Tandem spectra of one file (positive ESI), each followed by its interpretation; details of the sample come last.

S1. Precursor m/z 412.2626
412.2597 100 = C24H34N3O3+ precursor | 394.2493 38 = C24H32N3O2+ | 387.0545 2 | 366.2541 47 = C23H32N3O+ | 250.8075 1 | 177.0655 2 = C9H9N2O2+ | 175.0871 8 = C10H11N2O+ | 171.0794 16 = C10H9N3+•
-> Formula C24H33N3O3 ([M+H]+), rings plus double bonds: 10. No structure assigned. Elutes at 2794 s.

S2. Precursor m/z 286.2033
250.1805 40 = C15H24NO2+ | 233.1538 29 = C15H21O2+ | 223.1697 19 = C14H23O2+ | 205.1590 40 = C14H21O+ | 198.1854 23 = C12H24NO+ | 179.1431 92 = C12H19O+ | 151.1484 27 = C11H19+ | 138.0915 100 = C8H12NO+ |
121.0653 72 = C8H9O+ | 113.0965 45 = C7H13O+ | 98.0243 65 = C4H4NO2+ | 95.0863 28 = C7H11+ | 85.1021 23 = C6H13+ | 70.0297 20 = C3H4NO+
-> Composition C15H28NO4+; not identified further. Elutes at 2794 s.

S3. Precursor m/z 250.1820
250.1806 57 = C15H24NO2+ precursor | 232.1697 100 = C15H22NO+ | 226.9541 39 | 208.9447 10 | 203.9380 18 | 148.0761 10 = C9H10NO+ | 138.0914 62 = C8H12NO+ | 134.0604 34 = C8H8NO+ |
122.0605 58 = C7H8NO+ | 121.0652 74 = C8H9O+ | 113.0966 10 = C7H13O+ | 85.1022 18 = C6H13+ | 84.0455 9 = C4H6NO+ | 57.0710 8 = C4H9+
-> Composition C15H24NO2+; not identified further. Elutes at 2794 s.

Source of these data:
Source: Streptomyces coelicolor
Instrument: Diones UltiMate 3000
Study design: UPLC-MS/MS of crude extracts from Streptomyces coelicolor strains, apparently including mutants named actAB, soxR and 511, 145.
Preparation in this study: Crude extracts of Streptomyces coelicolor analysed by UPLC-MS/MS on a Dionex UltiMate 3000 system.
Project: Streptomyces data August 2019
Accession: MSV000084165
